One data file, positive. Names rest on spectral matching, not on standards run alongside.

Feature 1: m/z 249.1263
55.0544[106] C4H7+
56.0497[25] C3H6N+
72.0807[1000] C4H10N+ valine immonium
104.0528[46] C4H10NS+
133.0317[35] C5H9O2S+
150.0582[189] C5H12NO2S+ (loss of C5H9NO)
155.1177[11] C8H15N2O+ (loss of C2H6O2S)
201.1232[11] C9H17N2O3+ (loss of CH4S)
249.1261[73] C10H21N2O3S+ precursor
Interpretation: [M+H]+ of C10H20N2O3S; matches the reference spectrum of CSCCC(NC(=O)C(N)C(C)C)C(=O)O. A positional isomer or stereoisomer could give the same spectrum. (Organic acids and derivatives > Carboxylic acids and derivatives). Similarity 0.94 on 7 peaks. RT 89 s.

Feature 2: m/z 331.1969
55.0543[27]
69.0700[17]
70.0650[75] C4H8N+
72.0806[752] C4H10N+
83.0603[27]
84.0442[95] C4H6NO+
84.0805[53] C5H10N+
86.0962[252] C5H12N+
90.0547[47] C3H8NO2+
101.0706[16]
103.0541[63] C8H7+
115.0865[65] C5H11N2O+
116.0704[19]
120.0806[1000] C8H10N+
129.0655[32]
129.1020[29]
143.0813[43] C6H11N2O2+
143.1176[364] C7H15N2O+
157.1329[35]
161.0918[287] C6H13N2O3+
166.0860[357] C9H12NO2+
171.1123[229] C8H15N2O2+
185.1291[31]
189.1235[69] C8H17N2O3+
196.1441[32]
197.1283[61] C10H17N2O2+
242.1488[85] C11H20N3O3+ (loss of C3H7NO2)
313.1868[24]
Interpretation: Best ion formula, uncertain: C14H27N4O5+. RT 90 s.

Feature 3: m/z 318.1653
55.0545[47] C4H7+
69.0700[31]
70.0651[252] C4H8N+
72.0807[910] C4H10N+
84.0443[229] C4H6NO+
86.0963[1000] C5H12N+
102.0549[215] C4H8NO2+
118.0860[111] C5H12NO2+
130.0500[31]
143.1178[215] C7H15N2O+
148.0603[146] C5H10NO4+
155.0812[79] C7H11N2O2+
157.1337[77] C8H17N2O+
169.0974[48] C8H13N2O2+
171.1126[94] C8H15N2O2+
171.1489[132] C9H19N2O+
173.0921[175] C7H13N2O3+
183.1129[26]
185.1293[43]
185.1644[148] C10H21N2O+
189.1229[53] C8H17N2O3+
197.1279[68] C10H17N2O2+
199.1442[88] C10H19N2O2+
201.0867[167] C8H13N2O4+
205.0822[43] C7H13N2O5+
213.1590[77] C11H21N2O2+
225.1232[35]
229.1180[86] C10H17N2O4+ (loss of C3H7NO2)
Interpretation: Likely formula C13H23N3O6 ([M+H]+, ion C13H24N3O6+). RT 90 s.
Possible structures for C13H23N3O6 [M+H]+ (probability): Ala-Val-Glu, CC(N)C(=O)NC(C(=O)NC(CCC(=O)O)C(=O)O)C(C)C: 9%; Val-Ala-Glu, CC(NC(=O)C(N)C(C)C)C(=O)NC(CCC(=O)O)C(=O)O: 7%; Gly-Ile-Glu, CCC(C)C(NC(=O)CN)C(=O)NC(CCC(=O)O)C(=O)O: 3%; something else: 81%

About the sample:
Source: Mus musculus
Mass spectrometer: Q Exactive
Run details: material: duodenum; genotype: wild type; extract: 70% methanol
Project: BAAT knockout mouse metabolome
Repository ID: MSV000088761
